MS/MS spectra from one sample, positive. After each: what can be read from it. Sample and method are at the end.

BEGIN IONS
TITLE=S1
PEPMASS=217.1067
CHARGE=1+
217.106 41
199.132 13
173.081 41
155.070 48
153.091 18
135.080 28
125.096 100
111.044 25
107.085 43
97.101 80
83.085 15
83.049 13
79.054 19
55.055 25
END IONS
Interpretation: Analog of Azelaic acid (O=C(O)CCCCCCCC(=O)O); mass difference +27.9949, +CO. Likely C10H16O5, observed as [M+H]+. The scaffold is a hypothesis. Observed at 10.3 min.
Annotated peaks: 55.055 C4H7+; 79.054 C6H7+; 83.049 C5H7O+; 83.085 C6H11+; 97.101 C7H13+; 107.085 C8H11+; 111.044 C6H7O2+; 125.096 C8H13O+ (loss of C2H4O4); 135.080 C9H11O+ (loss of CH6O4); 153.091 C9H13O2+ (loss of CH2O2 + H2O); 217.106 precursor

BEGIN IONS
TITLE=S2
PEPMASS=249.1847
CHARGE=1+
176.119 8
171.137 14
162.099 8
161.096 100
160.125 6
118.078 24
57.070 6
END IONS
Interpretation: Ion formula C16H25O2+; adduct and structure open. May be an in-source fragment. Observed at 10.3 min.
Annotated peaks: 57.070 C4H9+; 161.096 C11H13O+ (loss of C5H12O); 171.137 C10H19O2+ (loss of C6H6)

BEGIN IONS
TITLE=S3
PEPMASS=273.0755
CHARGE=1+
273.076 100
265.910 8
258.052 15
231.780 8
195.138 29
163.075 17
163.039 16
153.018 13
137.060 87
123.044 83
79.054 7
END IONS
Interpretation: Ion formula C15H13O5+; adduct and structure open. Observed at 10.3 min.
Annotated peaks: 79.054 C6H7+; 123.044 C7H7O2+; 137.060 C8H9O2+; 153.018 C7H5O4+; 163.039 C9H7O3+; 273.076 precursor

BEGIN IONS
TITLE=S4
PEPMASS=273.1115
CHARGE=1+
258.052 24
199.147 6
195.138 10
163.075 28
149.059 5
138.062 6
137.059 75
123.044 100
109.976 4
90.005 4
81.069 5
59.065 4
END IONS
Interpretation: Ion formula C16H17O4+; adduct and structure open. Likely class: Isoflavonoids. Observed at 10.3 min.
Annotated peaks: 81.069 C6H9+; 123.044 C7H7O2+; 137.059 C8H9O2+; 149.059 C9H9O2+; 163.075 C10H11O2+

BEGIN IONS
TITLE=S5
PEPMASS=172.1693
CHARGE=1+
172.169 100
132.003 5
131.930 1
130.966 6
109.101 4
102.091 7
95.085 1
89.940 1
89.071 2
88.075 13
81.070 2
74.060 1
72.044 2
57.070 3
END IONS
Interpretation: Likely formula C10H21NO ([M+H]+, ion C10H22NO+). Observed at 10.4 min.
Annotated peaks: 57.070 C4H9+; 72.044 C3H6NO+; 74.060 C3H8NO+ (loss of C7H14); 81.070 C6H9+ (loss of C4H13NO); 88.075 C4H10NO+ (loss of C6H12); 95.085 C7H11+ (loss of C3H11NO); 102.091 C5H12NO+ (loss of C5H10); 109.101 C8H13+ (loss of C2H9NO); 172.169 precursor
Chance of each structure for C10H21NO [M+H]+: 0.23 Decanamide, CCCCCCCCCC(N)=O; 0.77 other

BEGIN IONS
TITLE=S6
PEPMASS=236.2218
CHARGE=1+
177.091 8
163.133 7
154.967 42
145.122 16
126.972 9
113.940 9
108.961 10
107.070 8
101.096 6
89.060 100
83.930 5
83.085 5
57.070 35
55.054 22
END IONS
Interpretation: Likely formula C12H26O3 ([M+NH4]+, ion C12H30NO3+). Likely class: Organooxygen compounds. Observed at 10.7 min.
Annotated peaks: 55.054 C4H7+; 57.070 C4H9+; 83.085 C6H11+; 101.096 C6H13O+; 107.070 C4H11O3+; 163.133 C8H19O3+ (loss of C4H11N)
Chance of each structure for C12H26O3 [M+NH4]+: 0.59 1-[2-(2-butoxyethoxy)ethoxy]butane, CCCCOCCOCCOCCCC; 0.41 other

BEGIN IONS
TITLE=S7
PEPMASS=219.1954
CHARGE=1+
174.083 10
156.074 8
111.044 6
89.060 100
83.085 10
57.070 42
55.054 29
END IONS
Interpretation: Likely formula C12H26O3 ([M+H]+, ion C12H27O3+). Likely class: Organooxygen compounds. Observed at 10.7 min.
Annotated peaks: 55.054 C4H7+; 57.070 C4H9+; 83.085 C6H11+

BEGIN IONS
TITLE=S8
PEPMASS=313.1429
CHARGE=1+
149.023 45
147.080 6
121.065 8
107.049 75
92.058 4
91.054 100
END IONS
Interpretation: Likely formula C19H20O4 ([M+H]+, ion C19H21O4+). Observed at 10.9 min.
Annotated peaks: 91.054 C7H7+; 107.049 C7H7O+; 121.065 C8H9O+; 147.080 C10H11O+; 149.023 C8H5O3+

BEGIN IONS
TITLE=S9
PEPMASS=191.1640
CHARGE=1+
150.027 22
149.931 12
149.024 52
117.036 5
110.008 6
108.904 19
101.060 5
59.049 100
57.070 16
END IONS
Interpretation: Likely formula C10H22O3 ([M+H]+, ion C10H23O3+). Likely class: Organooxygen compounds. Observed at 11.0 min.
Annotated peaks: 57.070 C4H9+; 59.049 C3H7O+; 101.060 C5H9O2+ (loss of C5H14O)
Chance of each structure for C10H22O3 [M+H]+: 0.17 1-(1-butoxypropan-2-yloxy)propan-2-ol, CCCCOCC(C)OCC(C)O; 0.03 3-(3-butoxypropoxy)propan-1-ol, CCCCOCCCOCCCO (in silico); 0.80 other

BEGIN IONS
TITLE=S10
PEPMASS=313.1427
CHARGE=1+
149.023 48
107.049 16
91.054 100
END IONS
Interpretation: Likely formula C19H20O4 ([M+H]+, ion C19H21O4+). Observed at 11.2 min.
Annotated peaks: 91.054 C7H7+; 107.049 C7H7O+; 149.023 C8H5O3+

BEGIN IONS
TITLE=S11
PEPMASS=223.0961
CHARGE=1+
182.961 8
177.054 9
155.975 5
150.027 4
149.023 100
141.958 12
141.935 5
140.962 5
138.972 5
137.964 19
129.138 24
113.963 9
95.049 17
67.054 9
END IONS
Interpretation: Diethyl phthalate, CCOC(=O)c1ccccc1C(=O)OCC or a close isomer (C12H14O4, [M+H]+). Likely class: Benzene and substituted derivatives. Observed at 11.3 min.
Annotated peaks: 67.054 C5H7+; 95.049 C6H7O+; 149.023 C8H5O3+ (loss of C4H10O); 177.054 C10H9O3+ (loss of C2H6O)
Chance of each structure for C12H14O4 [M+H]+: 0.47 Diethyl phthalate, CCOC(=O)c1ccccc1C(=O)OCC; 0.53 other

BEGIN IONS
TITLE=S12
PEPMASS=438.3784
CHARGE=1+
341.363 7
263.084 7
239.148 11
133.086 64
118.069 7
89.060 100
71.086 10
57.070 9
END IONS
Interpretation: Likely formula C23H48O6 ([M+NH4]+, ion C23H52NO6+). Likely class: Organooxygen compounds. Observed at 11.6 min.
Annotated peaks: 57.070 C4H9+; 71.086 C5H11+; 239.148 C10H23O6+
Chance of each structure for C23H48O6 [M+NH4]+: 0.30 2-[2-[2-[2-(2-tridecoxyethoxy)ethoxy]ethoxy]ethoxy]ethanol, CCCCCCCCCCCCCOCCOCCOCCOCCOCCO; 0.70 other

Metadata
Listed for the study as a whole: Bacteria, Fungi
Instrument: Q Exactive Plus
Study design: Thirty wood species were naturally inoculated, wetted and held at high humidity to study how wood extractive chemistry relates to microbial growth. Wood shavings and surface swab extracts were profiled by reverse phase LC-MS/MS.
Sample metadata: method: reverse phase LC-MS/MS, Q Exactive Plus; material: surface swab extract (ethanol) of wetted wood coupon; extract: ethanol swab extract
Data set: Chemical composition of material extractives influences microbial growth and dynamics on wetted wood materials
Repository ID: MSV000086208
